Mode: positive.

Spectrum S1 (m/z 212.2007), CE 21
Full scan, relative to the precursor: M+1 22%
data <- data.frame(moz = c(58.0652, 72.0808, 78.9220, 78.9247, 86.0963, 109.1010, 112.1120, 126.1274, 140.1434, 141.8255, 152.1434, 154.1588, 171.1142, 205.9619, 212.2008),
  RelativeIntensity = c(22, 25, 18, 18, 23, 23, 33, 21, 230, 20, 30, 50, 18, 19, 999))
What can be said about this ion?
Ion formula C13H26NO+; adduct and structure open. Eluted at 4.9 min.
Peak formulas, by exact mass: 58.0652 = C3H8N+ loss of C10H18O | 72.0808 = C4H10N+ loss of C9H16O | 86.0963 = C5H12N+ loss of C8H14O | 109.1010 = C8H13+ loss of C5H13NO | 112.1120 = C7H14N+ loss of C6H12O | 126.1274 = C8H16N+ loss of C5H10O | 140.1434 = C9H18N+ loss of C4H8O | 152.1434 = C10H18N+ loss of C3H8O | 154.1588 = C10H20N+ loss of C3H6O | 212.2008 = C13H26NO+ precursor

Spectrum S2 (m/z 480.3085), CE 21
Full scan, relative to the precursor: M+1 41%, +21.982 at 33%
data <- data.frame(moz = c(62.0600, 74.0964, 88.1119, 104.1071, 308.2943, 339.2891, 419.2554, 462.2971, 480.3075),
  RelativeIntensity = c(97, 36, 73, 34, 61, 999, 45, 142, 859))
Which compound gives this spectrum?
Fragments are those of a lysophosphatidylethanolamine. Mass fits LPE 18:1, C23H46NO7P, as [M+H]+. The chain is known only by its carbons and double bonds. Eluted at 4.8 min.
Peak formulas, by exact mass: 62.0600 = C2H8NO+ | 88.1119 = C5H14N+ | 308.2943 = C20H38NO+ loss of C3H9O6P | 339.2891 = C21H39O3+ loss of C2H8NO4P | 419.2554 = C21H40O6P+ loss of C2H7NO | 462.2971 = C23H45NO6P+ loss of H2O | 480.3075 = C23H47NO7P+ precursor

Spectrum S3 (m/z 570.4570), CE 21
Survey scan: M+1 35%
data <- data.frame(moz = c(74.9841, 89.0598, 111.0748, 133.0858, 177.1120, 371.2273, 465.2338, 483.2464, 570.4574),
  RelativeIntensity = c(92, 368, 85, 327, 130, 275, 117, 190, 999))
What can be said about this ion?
Likely formula C29H60O9 ([M+NH4]+, ion C29H64NO9+). Eluted at 5.0 min.
Candidates for C29H60O9 [M+NH4]+, with the chance of each: CCCCCCCCCCCC(C)OCCOCCOCCOCCOCCOCCOCCOCCO 0.26 | CCCCCCCCCCCCCOCCOCCOCCOCCOCCOCCOCCOCCO 0.14 | CCCCCCCCCCC(CC)OCCOCCOCCOCCOCCOCCOCCOCCO (in silico) 0.04 | CCCCCCC(CCCCCC)OCCOCCOCCOCCOCCOCCOCCOCCO (in silico) 0.03 | not listed 0.53
Peak formulas, by exact mass: 89.0598 = C4H9O2+ | 133.0858 = C6H13O3+ | 177.1120 = C8H17O4+ | 371.2273 = C16H35O9+ loss of C13H29N | 570.4574 = C29H64NO9+ precursor

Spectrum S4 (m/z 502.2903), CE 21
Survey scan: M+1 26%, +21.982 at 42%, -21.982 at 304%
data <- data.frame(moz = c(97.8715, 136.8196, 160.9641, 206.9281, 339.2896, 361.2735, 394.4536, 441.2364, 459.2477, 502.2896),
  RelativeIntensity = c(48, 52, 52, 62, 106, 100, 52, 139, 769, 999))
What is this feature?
Likely formula C23H46NO7P ([M+Na]+, ion C23H46NNaO7P+). Eluted at 4.8 min.
Peak formulas, by exact mass: 160.9641 = C4H2O5P+ | 339.2896 = C21H39O3+ loss of C2H7NNaO4P | 441.2364 = C21H39NaO6P+ loss of C2H7NO | 459.2477 = C21H41NaO7P+ loss of C2H5N | 502.2896 = C23H46NNaO7P+ precursor

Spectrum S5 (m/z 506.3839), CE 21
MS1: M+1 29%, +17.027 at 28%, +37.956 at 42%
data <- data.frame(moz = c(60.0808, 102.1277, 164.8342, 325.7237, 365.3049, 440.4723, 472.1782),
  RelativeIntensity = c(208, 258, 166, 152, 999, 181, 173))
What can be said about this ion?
Ion formula C30H52NO5+; adduct and structure open. Eluted at 5.0 min.
Candidates for C30H48O5 [M+NH4]+, with the chance of each: euscaphic acid, CC1CCC2(C(=O)O)CCC3(C)C(=CCC4C5(C)CC(O)C(O)C(C)(C)C5CCC43C)C2C1(C)O 0.10 | not listed 0.90
Peak formulas, by exact mass: 60.0808 = C3H10N+ | 102.1277 = C6H16N+ | 365.3049 = C23H41O3+ loss of C7H11NO2

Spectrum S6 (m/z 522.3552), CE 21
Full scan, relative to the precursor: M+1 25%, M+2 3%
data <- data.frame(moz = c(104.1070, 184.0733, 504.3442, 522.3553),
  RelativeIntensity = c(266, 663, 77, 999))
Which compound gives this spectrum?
Lipid: LPC 18:1 (C26H52NO7P, [M+H]+). Eluted at 5.0 min.
Peak formulas, by exact mass: 104.1070 = C5H14NO+ | 184.0733 = C5H15NO4P+ | 504.3442 = C26H51NO6P+ loss of H2O | 522.3553 = C26H53NO7P+ precursor

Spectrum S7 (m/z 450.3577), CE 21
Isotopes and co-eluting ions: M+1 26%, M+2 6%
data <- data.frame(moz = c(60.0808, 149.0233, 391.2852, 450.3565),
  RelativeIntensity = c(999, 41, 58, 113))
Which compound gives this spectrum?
Ion formula C27H48NO4+; adduct and structure open. Eluted at 4.9 min.
Peak formulas, by exact mass: 60.0808 = C3H10N+ | 149.0233 = C8H5O3+ | 391.2852 = C24H39O4+ loss of C3H9N | 450.3565 = C27H48NO4+ precursor

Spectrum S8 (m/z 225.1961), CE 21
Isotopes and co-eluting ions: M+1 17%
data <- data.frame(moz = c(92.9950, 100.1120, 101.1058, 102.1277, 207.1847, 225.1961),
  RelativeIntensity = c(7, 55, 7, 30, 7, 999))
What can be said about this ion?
Likely formula C13H24N2O ([M+H]+, ion C13H25N2O+). Eluted at 4.9 min.
Candidates for C13H24N2O [M+H]+, with the chance of each: Dicyclohexylurea, O=C(NC1CCCCC1)NC1CCCCC1 0.36 | not listed 0.64
Peak formulas, by exact mass: 100.1120 = C6H14N+ loss of C7H11NO | 102.1277 = C6H16N+ loss of C7H9NO | 207.1847 = C13H23N2+ loss of H2O | 225.1961 = C13H25N2O+ precursor

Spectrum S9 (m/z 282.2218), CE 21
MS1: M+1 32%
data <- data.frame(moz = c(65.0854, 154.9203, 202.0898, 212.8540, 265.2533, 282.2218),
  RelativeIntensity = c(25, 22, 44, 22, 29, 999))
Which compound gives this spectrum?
Unassigned. Eluted at 5.0 min.

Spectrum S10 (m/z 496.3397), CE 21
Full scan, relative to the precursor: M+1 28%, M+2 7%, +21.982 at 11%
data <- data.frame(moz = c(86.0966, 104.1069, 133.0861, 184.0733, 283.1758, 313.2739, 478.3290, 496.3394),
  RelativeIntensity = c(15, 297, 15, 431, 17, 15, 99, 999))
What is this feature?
lysophosphatidylcholine; LPC 16:0; C24H50NO7P; [M+H]+. Eluted at 4.9 min.
Peak formulas, by exact mass: 104.1069 = C5H14NO+ | 184.0733 = C5H15NO4P+ | 478.3290 = C24H49NO6P+ loss of H2O | 496.3394 = C24H51NO7P+ precursor

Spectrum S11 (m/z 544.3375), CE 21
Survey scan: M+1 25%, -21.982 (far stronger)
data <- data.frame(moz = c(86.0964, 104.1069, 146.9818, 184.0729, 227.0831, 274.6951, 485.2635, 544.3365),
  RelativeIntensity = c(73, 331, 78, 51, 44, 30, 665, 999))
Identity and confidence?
Likely formula C26H52NO7P ([M+Na]+, ion C26H52NNaO7P+). Class: Glycerophospholipids. Eluted at 4.8 min.
Peak formulas, by exact mass: 86.0964 = C5H12N+ | 104.1069 = C5H14NO+ | 146.9818 = C2H5NaO4P+ | 485.2635 = C23H43NaO7P+ loss of C3H9N | 544.3365 = C26H52NNaO7P+ precursor

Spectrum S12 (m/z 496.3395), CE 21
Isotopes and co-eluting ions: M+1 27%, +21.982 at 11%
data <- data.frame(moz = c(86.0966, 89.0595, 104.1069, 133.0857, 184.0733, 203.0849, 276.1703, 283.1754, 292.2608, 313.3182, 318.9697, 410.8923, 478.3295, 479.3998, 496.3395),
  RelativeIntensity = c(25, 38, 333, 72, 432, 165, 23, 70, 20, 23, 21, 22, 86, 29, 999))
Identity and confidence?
LPC 16:0, C24H50NO7P, [M+H]+; lysophosphatidylcholine by its class-specific fragments. Eluted at 5.0 min.
Peak formulas, by exact mass: 86.0966 = C5H12N+ | 104.1069 = C5H14NO+ | 184.0733 = C5H15NO4P+ | 478.3295 = C24H49NO6P+ loss of H2O | 496.3395 = C24H51NO7P+ precursor

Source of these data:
Species: Homo sapiens; human cytomegalovirus
Acquired on: Thermo Orbitrap Exploris 240
Method: positive mode, reversed phase C18
Material: cultured primary fibroblast cells
Time: 72 hours post infection
Treatment: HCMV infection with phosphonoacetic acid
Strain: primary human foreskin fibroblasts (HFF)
Dose: 100 ug/mL
Data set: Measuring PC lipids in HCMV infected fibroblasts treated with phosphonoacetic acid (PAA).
